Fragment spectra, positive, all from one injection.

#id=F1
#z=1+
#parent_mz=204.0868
56.050 → 118 C3H6N+
70.066 → 402 C4H8N+
72.081 → 124 C4H10N+
84.045 → 264 C4H6NO+
84.081 → 1000 C5H10N+
86.097 → 677 C5H12N+
89.043 → 114
98.061 → 125 C5H8NO+
100.076 → 277 C5H10NO+
101.060 → 197 C5H9O2+
112.076 → 102 C6H10NO+ (C2H4O4 lost)
116.071 → 137 C5H10NO2+ (C3H4O3 lost)
126.055 → 308 C6H8NO2+ (C2H6O3 lost)
126.092 → 126 C7H12NO+ (CH2O4 lost)
130.086 → 276 C6H12NO2+ (C2H2O3 lost)
138.055 → 227 C7H8NO2+ (CH6O3 lost)
144.065 → 201 C6H10NO3+ (C2H4O2 lost)
144.101 → 160
158.118 → 582
158.154 → 132
186.058 → 214
186.149 → 125
Ion formula C8H14NO5+; adduct and structure open. (p = 1.00). RT 0.5 min.
Possible structures for C8H15NO6 [M+H-H2O]+ (probability): N-acetylglucosamine, CC(=O)NC1C(O)OC(CO)C(O)C1O 0.11; not listed 0.89

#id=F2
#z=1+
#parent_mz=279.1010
56.050 → 243 C3H6N+
61.011 → 69 C2H5S+
70.066 → 146
84.045 → 454 C4H6NO+
84.081 → 134
102.055 → 80 C4H8NO2+ (piece *CCC(N)C(=O)O)
104.053 → 806 C4H10NS+
130.050 → 193 C5H8NO3+
133.032 → 708 C5H9O2S+ (piece *C(CCSC)C(=O)O)
150.058 → 1000 C5H12NO2S+
168.065 → 90 C8H10NO3+
216.069 → 96 C9H14NO3S+ (CH5NO2 lost)
232.082 → 48
260.078 → 45
262.073 → 68
279.100 → 132 C10H19N2O5S+ precursor
Level 2: gamma-Glutamylmethionine | C10H18N2O5S | [M+H]+ | CSCCC(N=C(O)CCC(N)C(=O)O)C(=O)O. Class: Organic acids and derivatives / Carboxylic acids and derivatives. RT 0.5 min.

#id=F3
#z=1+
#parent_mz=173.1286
56.050 → 144 C3H6N+
60.045 → 166 C2H6NO+
69.071 → 103 C5H9+
70.066 → 390 C4H8N+
72.045 → 108 C3H6NO+
72.081 → 281 C4H10N+
84.081 → 913 C5H10N+ (C3H7NO2 lost)
86.097 → 797 C5H12N+ (C3H5NO2 lost)
87.045 → 130 C4H7O2+ (C4H10N2 lost)
87.056 → 219 C3H7N2O+ (C5H10O lost)
100.076 → 202 C5H10NO+ (C3H7NO lost)
101.060 → 172 C5H9O2+ (C3H8N2 lost)
114.092 → 1000 C6H12NO+ (C2H5NO lost)
116.071 → 145 C5H10NO2+ (C3H7N lost)
126.091 → 134 C7H12NO+ (CH5NO lost)
128.071 → 155 C6H10NO2+ (C2H7N lost)
128.107 → 294 C7H14NO+ (CH3NO lost)
130.086 → 149 C6H12NO2+ (C2H5N lost)
131.118 → 563 C6H15N2O+ (C2H2O lost)
156.102 → 167 C8H14NO2+ (NH3 lost)
156.138 → 191
173.128 → 312 C8H17N2O2+ precursor
Ion formula C8H17N2O2+; adduct and structure open. May be an in-source fragment. (p = 1.00). RT 0.5 min.

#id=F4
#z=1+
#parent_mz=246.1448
70.066 → 140 C4H8N+
72.081 → 165 C4H10N+
83.050 → 109 C5H7O+
84.045 → 70 C4H6NO+
84.081 → 267 C5H10N+
86.061 → 83 C4H8NO+
86.097 → 138 C5H12N+
87.045 → 98 C4H7O2+
100.076 → 339 C5H10NO+
101.060 → 266 C5H9O2+
104.071 → 128 C4H10NO2+
116.071 → 101 C5H10NO2+
118.087 → 248 C5H12NO2+
126.037 → 50
130.086 → 52 C6H12NO2+
141.102 → 50 C7H13N2O+
166.086 → 77 C9H12NO2+ (CH8N2O2 lost)
182.118 → 122
200.128 → 306
212.092 → 83
228.122 → 110
246.145 → 1000 C10H20N3O4+ precursor
Ion C10H20N3O4+, likely [M+H]+ of C10H19N3O4; structure open. Likely class: Carboxylic acids and derivatives. (p = 0.97). RT 0.5 min.

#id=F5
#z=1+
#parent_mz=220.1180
60.045 → 212
72.045 → 82 C3H6NO+
84.081 → 55
85.065 → 76 C5H9O+
86.097 → 158 C5H12N+
90.055 → 1000 C3H8NO2+
98.024 → 66 C4H4NO2+
103.076 → 81 C5H11O2+
116.034 → 148 C4H6NO3+
124.076 → 121 C7H10NO+ (C2H8O4 lost)
132.102 → 157
142.086 → 67 C7H12NO2+ (C2H6O3 lost)
146.081 → 71
173.129 → 94
184.097 → 224 C9H14NO3+ (2 H2O lost)
202.107 → 327 C9H16NO4+ (H2O lost)
202.144 → 156
220.118 → 297 C9H18NO5+ precursor
Formula C9H17NO5, ion [M+H]+. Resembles pantothenic acid (CC(C)(CO)C(O)C(=O)NCCC(=O)O) but not peak for peak; possibly an isomer. (Organic oxygen compounds / Organooxygen compounds). RT 0.5 min.

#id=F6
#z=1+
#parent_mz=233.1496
56.050 → 86 C3H6N+
74.061 → 1000 C3H8NO+
84.081 → 82 C5H10N+
86.097 → 283 C5H12N+
101.071 → 48 C4H9N2O+
132.102 → 339 C6H14NO2+
187.144 → 260 C9H19N2O2+ (CH2O2 lost)
215.138 → 49 C10H19N2O3+ (H2O lost)
233.150 → 110 C10H21N2O4+ precursor
Ion formula C10H21N2O4+; adduct and structure open. Likely class: Carboxylic acids and derivatives. (p = 1.00). RT 0.5 min.

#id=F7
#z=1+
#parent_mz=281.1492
55.055 → 112 C4H7+
70.066 → 88 C4H8N+
72.081 → 254 C4H10N+
83.050 → 52 C5H7O+
84.045 → 43 C4H6NO+
84.081 → 427 C5H10N+
86.097 → 46 C5H12N+
101.060 → 166 C5H9O2+
120.081 → 121 C8H10N+
123.079 → 48
130.086 → 40 C6H12NO2+
136.076 → 59 C8H10NO+
163.087 → 93 C9H11N2O+
176.071 → 74 C10H10NO2+
181.097 → 100 C9H13N2O2+
182.082 → 63 C9H12NO3+ (C5H9NO lost)
234.113 → 81 C13H16NO3+ (CH5NO lost)
235.109 → 39 C12H15N2O3+ (C2H6O lost)
262.108 → 58
263.110 → 38
263.139 → 130 C14H19N2O3+ (H2O lost)
281.150 → 1000 C14H21N2O4+ precursor
Ion C14H21N2O4+, likely [M+H]+ of C14H20N2O4; structure open. (p = 0.75). RT 0.5 min.
Possible structures for C14H20N2O4 [M+H]+ (probability): 2-(5-aminopentanoylamino)-3-(4-hydroxyphenyl)propanoic acid, NCCCCC(=O)NC(Cc1ccc(O)cc1)C(=O)O 0.31; Val-Tyr, CC(C)C(N)C(=O)NC(Cc1ccc(O)cc1)C(=O)O 0.08; not listed 0.61

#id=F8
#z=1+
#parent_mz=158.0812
70.066 → 38 C4H8N+ (C3H4O3 lost)
84.045 → 274 C4H6NO+ (C3H6O2 lost)
84.081 → 49 C5H10N+ (C2H2O3 lost)
86.097 → 67 C5H12N+ (C2O3 lost)
98.060 → 104 C5H8NO+ (C2H4O2 lost)
112.022 → 372
112.076 → 850 C6H10NO+ (CH2O2 lost)
112.112 → 245
113.030 → 444
125.003 → 68
130.086 → 52 C6H12NO2+ (CO lost)
140.016 → 104
140.071 → 155 C7H10NO2+ (H2O lost)
142.122 → 35
158.081 → 1000 C7H12NO3+ precursor
Ion formula C7H12NO3+; adduct and structure open. (p = 1.00). RT 0.5 min.
Possible structures (probability): 2-(ethylamino)pentanedioic acid, CCNC(CCC(=O)O)C(=O)O as [M+H-H2O]+ 0.10; 1-ethyl-5-oxopyrrolidine-2-carboxylic acid, CCN1C(=O)CCC1C(=O)O as [M+H]+ 0.06; not listed 0.84

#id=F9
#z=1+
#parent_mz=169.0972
70.066 → 67 C4H8N+ (C4H5NO2 lost)
84.081 → 116 C5H10N+ (C3H3NO2 lost)
109.076 → 538 C6H9N2+ (C2H4O2 lost)
121.076 → 118 C7H9N2+ (CH4O2 lost)
124.076 → 53 C7H10NO+ (CH3NO lost)
125.071 → 154 C6H9N2O+ (C2H4O lost)
126.055 → 263 C6H8NO2+ (C2H5N lost)
127.059 → 40
133.076 → 150 C8H9N2+ (2 H2O lost)
139.087 → 156 C7H11N2O+ (CH2O lost)
140.034 → 36
151.087 → 748 C8H11N2O+ (H2O lost)
152.070 → 31 C8H10NO2+ (NH3 lost)
152.090 → 34
164.984 → 76
169.097 → 1000 C8H13N2O2+ precursor
Ion formula C8H13N2O2+; adduct and structure open. (p = 0.99). RT 0.5 min.

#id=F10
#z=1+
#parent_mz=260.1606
70.066 → 164 C4H8N+
83.061 → 466 C4H7N2+
84.045 → 580 C4H6NO+
84.081 → 451 C5H10N+
85.065 → 111
86.097 → 755 C5H12N+
96.045 → 195 C5H6NO+
101.071 → 84 C4H9N2O+
123.044 → 82 C7H7O2+
129.066 → 89 C5H9N2O2+
129.102 → 111 C6H13N2O+
130.050 → 166 C5H8NO3+
130.086 → 109 C6H12NO2+
132.102 → 516 C6H14NO2+
147.113 → 104 C6H15N2O2+
165.055 → 89
196.145 → 172 C10H18N3O+ (CH2O2 + H2O lost)
197.129 → 581 C10H17N2O2+ (CH5NO2 lost)
211.108 → 77 C10H15N2O3+ (CH7NO lost)
214.107 → 217 C10H16NO4+ (CH6N2 lost)
242.150 → 1000 C11H20N3O3+ (H2O lost)
243.133 → 420 C11H19N2O4+ (NH3 lost)
Ion C11H22N3O4+, likely [M+H]+ of C11H21N3O4; structure open. Likely class: Carboxylic acids and derivatives. (p = 0.94). RT 0.5 min.
Possible structures for C11H21N3O4 [M+H]+ (probability): Gln-Ile, CCC(C)C(NC(=O)C(N)CCC(N)=O)C(=O)O 0.10; Gln-Leu, CC(C)CC(NC(=O)C(N)CCC(N)=O)C(=O)O 0.06; not listed 0.84

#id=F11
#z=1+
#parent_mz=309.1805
55.055 → 29 C4H7+
70.066 → 233 C4H8N+
72.082 → 45 C4H10N+
84.081 → 187 C5H10N+
85.085 → 26
86.097 → 45 C5H12N+
98.061 → 47 C5H8NO+
101.060 → 29 C5H9O2+
116.071 → 72 C5H10NO2+
120.081 → 33 C8H10N+
126.055 → 58 C6H8NO2+
129.102 → 26 C6H13N2O+
130.087 → 49 C6H12NO2+
191.118 → 39 C11H15N2O+
192.102 → 28 C11H14NO2+
195.113 → 90 C10H15N2O2+
209.129 → 47 C11H17N2O2+
213.123 → 199 C10H17N2O3+ (C6H8O lost)
279.171 → 42 C15H23N2O3+ (CH2O lost)
291.170 → 70
292.118 → 35
309.180 → 1000 C16H25N2O4+ precursor
Ion formula C16H25N2O4+; adduct and structure open. (p = 0.92). RT 0.6 min.

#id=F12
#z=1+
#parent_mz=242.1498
68.050 → 43 C4H6N+
70.066 → 170 C4H8N+
83.061 → 1000 C4H7N2+
84.045 → 251 C4H6NO+
84.081 → 158 C5H10N+
86.097 → 334 C5H12N+
111.045 → 57 C6H7O2+
114.055 → 118 C5H8NO2+
129.066 → 59 C5H9N2O2+
132.102 → 226 C6H14NO2+
180.102 → 325 C10H14NO2+ (CH6N2O lost)
196.096 → 45
196.145 → 244 C10H18N3O+ (CH2O2 lost)
197.129 → 164 C10H17N2O2+ (CH3NO lost)
206.094 → 55
210.088 → 75
224.091 → 589
242.150 → 714 C11H20N3O3+ precursor
Ion formula C11H20N3O3+; adduct and structure open. Another ion of the same compound would help confirm this. (p = 0.97). RT 0.6 min.

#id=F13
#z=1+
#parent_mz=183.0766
70.066 → 134 C4H8N+
82.066 → 86 C5H8N+
84.081 → 345 C5H10N+ (C3HNO3 lost)
89.042 → 863
94.066 → 185 C6H8N+ (C2H3NO3 lost)
95.049 → 86 C6H7O+ (C2H4N2O2 lost)
109.076 → 90 C6H9N2+ (C2H2O3 lost)
113.964 → 89
123.044 → 96 C7H7O2+ (CH4N2O lost)
123.055 → 83 C6H7N2O+ (C2H4O2 lost)
124.076 → 87 C7H10NO+ (CHNO2 lost)
136.076 → 260
137.071 → 251 C7H9N2O+ (CH2O2 lost)
138.092 → 225
139.087 → 1000 C7H11N2O+ (CO2 lost)
140.070 → 123 C7H10NO2+ (HNCO lost)
154.086 → 114
160.110 → 115
165.065 → 163 C8H9N2O2+ (H2O lost)
165.102 → 173
166.050 → 98 C8H8NO3+ (NH3 lost)
183.077 → 649 C8H11N2O3+ precursor
Ion formula C8H11N2O3+; adduct and structure open. (p = 0.97). RT 0.6 min.

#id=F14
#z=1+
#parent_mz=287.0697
70.066 → 272 C4H8N+
72.081 → 92 C4H10N+
82.066 → 56 C5H8N+
84.081 → 531 C5H10N+
86.097 → 152 C5H12N+
89.043 → 81 C4H9S+
98.061 → 112 C5H8NO+
100.076 → 62 C5H10NO+
116.071 → 80 C5H10NO2+
126.055 → 160 C6H8NO2+
130.086 → 74 C6H12NO2+
138.037 → 326 C7H8NS+
140.070 → 63 C7H10NO2+
156.048 → 93 C7H10NOS+
166.032 → 66 C8H8NOS+
184.043 → 1000 C8H10NO2S+
209.092 → 63 C10H13N2O3+ (CH2O2S lost)
227.139 → 81
229.064 → 87 C9H13N2O3S+ (C2H2O2 lost)
241.064 → 216 C10H13N2O3S+ (CH2O2 lost)
259.074 → 465 C10H15N2O4S+ (CO lost)
287.070 → 577 C11H15N2O5S+ precursor
Ion formula C11H15N2O5S+; adduct and structure open. (p = 0.99). RT 0.6 min.

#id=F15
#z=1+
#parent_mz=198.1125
55.055 → 31 C4H7+
61.011 → 32
70.066 → 96 C4H8N+
72.081 → 38 C4H10N+
81.034 → 80 C5H5O+
82.066 → 51 C5H8N+
84.045 → 81 C4H6NO+
84.081 → 133 C5H10N+
86.097 → 88 C5H12N+
89.042 → 351
97.076 → 85
100.076 → 32 C5H10NO+ (C5H6O2 lost)
101.060 → 31 C5H9O2+ (C5H7NO lost)
112.076 → 51 C6H10NO+ (C4H6O2 lost)
134.096 → 51 C9H12N+ (CH2O2 + H2O lost)
136.076 → 36 C8H10NO+ (C2H6O2 lost)
138.091 → 477 C8H12NO+ (C2H4O2 lost)
152.070 → 106 C8H10NO2+ (C2H6O lost)
152.107 → 199 C9H14NO+ (CH2O2 lost)
180.065 → 44
180.101 → 87
198.112 → 1000 C10H16NO3+ precursor
Ion formula C10H16NO3+; adduct and structure open. (p = 0.99). RT 0.6 min.

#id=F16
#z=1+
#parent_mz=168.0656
56.966 → 46
69.071 → 958 C5H9+ (C3HNO3 lost)
70.066 → 252 C4H8N+ (C4H2O3 lost)
84.081 → 121 C5H10N+ (C3O3 lost)
94.066 → 41 C6H8N+ (C2H2O3 lost)
95.050 → 121 C6H7O+ (C2H3NO2 lost)
96.044 → 42 C5H6NO+ (C3H4O2 lost)
97.065 → 82 C6H9O+ (C2HNO2 lost)
112.076 → 322 C6H10NO+ (C2O2 lost)
116.966 → 45
121.085 → 54
122.061 → 70 C7H8NO+ (CH2O2 lost)
123.044 → 95 C7H7O2+ (CH3NO lost)
125.071 → 84
126.055 → 271 C6H8NO2+ (C2H2O lost)
140.034 → 384 C6H6NO3+ (C2H4 lost)
140.071 → 1000 C7H10NO2+ (CO lost)
141.038 → 55
141.074 → 46
151.087 → 66
168.066 → 414 C8H10NO3+ precursor
Ion formula C8H10NO3+; adduct and structure open. (p = 0.99). RT 0.7 min.

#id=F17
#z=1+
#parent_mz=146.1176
72.081 → 421 C4H10N+ (C3H6O2 lost)
84.045 → 44 C4H6NO+ (C3H10O lost)
84.081 → 501 C5H10N+ (C2H6O2 lost)
86.097 → 1000 C5H12N+ (C2H4O2 lost)
91.055 → 92
97.008 → 70
100.113 → 144 C6H14N+ (CH2O2 lost)
112.112 → 123
118.065 → 592
119.069 → 58
122.019 → 479
124.015 → 304
130.086 → 181 C6H12NO2+ (CH4 lost)
142.026 → 47
146.117 → 132 C7H16NO2+ precursor
Ion formula C7H16NO2+; adduct and structure open. Likely class: Carboxylic acids and derivatives. (p = 1.00). RT 0.8 min.

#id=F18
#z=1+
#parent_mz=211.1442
61.011 → 74
70.066 → 87 C4H8N+
82.066 → 205 C5H8N+
84.081 → 587 C5H10N+
86.097 → 490 C5H12N+
89.043 → 443
94.066 → 256 C6H8N+
101.060 → 109 C5H9O2+
110.060 → 62 C6H8NO+
111.092 → 83 C6H11N2+
126.055 → 76 C6H8NO2+ (C5H11N lost)
130.086 → 76 C6H12NO2+ (C5H7N lost)
148.112 → 304 C10H14N+ (CH5NO2 lost)
150.128 → 428 C10H16N+ (CH3NO2 lost)
164.108 → 80 C10H14NO+ (CH5NO lost)
166.050 → 85
166.123 → 141 C10H16NO+ (CH3NO lost)
167.082 → 69 C8H11N2O2+ (C3H8 lost)
192.103 → 83
194.093 → 381
194.118 → 295 C11H16NO2+ (NH3 lost)
211.144 → 1000 C11H19N2O2+ precursor
Ion formula C11H19N2O2+; adduct and structure open. (p = 0.98). RT 0.8 min.

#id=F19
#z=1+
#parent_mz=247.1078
70.029 → 171 C3H4NO+
70.066 → 247 C4H8N+
72.081 → 120 C4H10N+
74.024 → 79 C2H4NO2+
84.081 → 326 C5H10N+
86.097 → 684
102.055 → 73 C4H8NO2+
112.087 → 99
116.071 → 144 C5H10NO2+
121.065 → 148 C8H9O+
129.102 → 81
130.065 → 101 C9H8N+
130.086 → 120
132.102 → 175
158.060 → 448 C10H8NO+ (C3H7NO2 lost)
160.076 → 149 C10H10NO+ (C3H5NO2 lost)
175.087 → 90 C10H11N2O+ (C3H4O2 lost)
201.102 → 1000 C12H13N2O+ (CH2O2 lost)
201.124 → 287
202.105 → 117
230.103 → 158
247.107 → 745 C13H15N2O3+ precursor
Best ion formula, uncertain: C13H15N2O3+. (p = 0.76). RT 0.8 min.

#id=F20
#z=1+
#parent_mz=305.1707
55.055 → 47 C4H7+
84.081 → 127 C5H10N+
86.097 → 96 C5H12N+
100.076 → 1000 C5H10NO+
101.060 → 61 C5H9O2+
116.071 → 87 C5H10NO2+
128.071 → 48 C6H10NO2+
132.102 → 130 C6H14NO2+
145.097 → 67 C6H13N2O2+
146.081 → 723 C6H12NO3+
158.117 → 40 C8H16NO2+
187.087 → 118 C11H11N2O+
241.155 → 49 C12H21N2O3+ (CH2O2 + H2O lost)
259.165 → 294 C12H23N2O4+ (CH2O2 lost)
287.161 → 67 C13H23N2O5+ (H2O lost)
Ion C13H25N2O6+, likely [M+H]+ of C13H24N2O6; structure open. Likely class: Carboxylic acids and derivatives. (p = 0.99). RT 0.9 min.
Possible structures for C13H24N2O6 [M+H]+ (probability): CCC(C)C(NC(=O)C(NC(C)C(=O)O)C(C)O)C(=O)O (in silico) 0.05; CCC(C)C(NC(=O)C(C)NC(C(=O)O)C(C)O)C(=O)O (in silico) 0.05; not listed 0.90

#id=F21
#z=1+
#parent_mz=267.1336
55.055 → 122
56.050 → 103 C3H6N+
70.066 → 52 C4H8N+
72.082 → 65 C4H10N+
74.061 → 1000 C3H8NO+
84.045 → 43 C4H6NO+
84.081 → 146 C5H10N+
86.097 → 61 C5H12N+
101.060 → 165
120.081 → 391 C8H10N+
148.076 → 41
149.060 → 127 C9H9O2+
166.086 → 593 C9H12NO2+
167.081 → 315
168.139 → 44
221.128 → 129 C12H17N2O2+ (CH2O2 lost)
249.122 → 94
250.144 → 42
267.134 → 697 C13H19N2O4+ precursor
C13H18N2O4, [M+H]+: H-Thr-Phe-OH or an isomer (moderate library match). CC(O)C(N)C(=O)NC(Cc1ccccc1)C(=O)O. (Carboxylic acids and derivatives). RT 0.9 min.

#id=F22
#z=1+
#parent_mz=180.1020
55.055 → 100 C4H7+
62.911 → 54
80.050 → 226 C5H6N+
82.066 → 92 C5H8N+ (C5H6O2 lost)
84.081 → 264 C5H10N+ (C5H4O2 lost)
101.060 → 131 C5H9O2+ (C5H5N lost)
134.096 → 80 C9H12N+ (CH2O2 lost)
152.108 → 94
163.039 → 253
174.984 → 149
180.101 → 1000 C10H14NO2+ precursor
Ion formula C10H14NO2+; adduct and structure open. (p = 0.94). RT 0.9 min.
Possible structures for C10H14NO2 [M]+ (probability): carboxybutylpyridinium, O=C(O)CCCC[n+]1ccccc1 0.50; not listed 0.50

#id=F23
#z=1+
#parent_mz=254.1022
55.055 → 178 C4H7+
83.050 → 77 C5H7O+
84.081 → 108 C5H10N+
101.060 → 296 C5H9O2+
112.040 → 96 C5H6NO2+
134.096 → 49 C9H12N+
140.034 → 967 C6H6NO3+
154.050 → 1000 C7H8NO3+
254.102 → 185 C12H16NO5+ precursor
Ion formula C12H16NO5+; adduct and structure open. (p = 0.99). RT 0.9 min.

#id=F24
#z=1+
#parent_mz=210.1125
55.055 → 66 C4H7+
70.066 → 73 C4H8N+
82.066 → 97 C5H8N+
84.081 → 226 C5H10N+
89.043 → 144
100.076 → 98 C5H10NO+
101.060 → 72 C5H9O2+
110.060 → 147 C6H8NO+
140.107 → 88 C8H14NO+ (C3H2O2 lost)
146.096 → 110 C10H12N+ (CH2O2 + H2O lost)
148.112 → 122 C10H14N+ (CH2O3 lost)
152.071 → 81 C8H10NO2+ (C3H6O lost)
164.107 → 222 C10H14NO+ (CH2O2 lost)
166.086 → 69 C9H12NO2+ (C2H4O lost)
166.123 → 73 C10H16NO+ (CO2 lost)
168.102 → 113 C9H14NO2+ (C2H2O lost)
182.081 → 84 C9H12NO3+ (C2H4 lost)
182.118 → 111 C10H16NO2+ (CO lost)
186.966 → 75
192.102 → 531 C11H14NO2+ (H2O lost)
193.134 → 77
210.112 → 1000 C11H16NO3+ precursor
Ion C11H16NO3+, likely [M+H]+ of C11H15NO3; structure open. (p = 0.70). RT 0.9 min.

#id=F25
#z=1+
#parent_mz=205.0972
70.066 → 41
84.045 → 52
84.081 → 72
118.066 → 63 C8H8N+ (C3H5NO2 lost)
120.081 → 47
132.081 → 84 C9H10N+ (C2H3NO2 lost)
134.096 → 69
144.081 → 130 C10H10N+ (CH3NO2 lost)
146.060 → 784 C9H8NO+ (C2H5NO lost)
158.097 → 58
159.092 → 88 C10H11N2+ (CH2O2 lost)
176.107 → 148
177.055 → 66
178.049 → 70
188.071 → 1000 C11H10NO2+ (NH3 lost)
189.074 → 43
205.101 → 43
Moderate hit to Tryptophan, NC(Cc1c[nH]c2ccccc12)C(=O)O; C11H12N2O2 as [M+H]+. The formula is firmer than the structure. The isomer O=C(O)CNCc1c[nH]c2ccccc12 fits about as well. Class: Indoles and derivatives. RT 1.0 min.

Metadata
Organism or sample type: Rattus norvegicus
MS platform: Q Exactive
Study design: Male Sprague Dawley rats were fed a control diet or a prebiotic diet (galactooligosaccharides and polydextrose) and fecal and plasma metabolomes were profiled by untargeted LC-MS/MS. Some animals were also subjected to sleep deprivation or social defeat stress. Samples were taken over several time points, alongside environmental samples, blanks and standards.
This injection: time: time point 1; material: feces; method: C18 reverse phase, positive mode, Q Exactive; extract: methanol-water methanol-water (1:1); latitude and longitude as deposited: 42.06 N, 87.67 W; strain: Sprague Dawley; treatment: control diet
Project: ONR Primary - Stool and Plasma
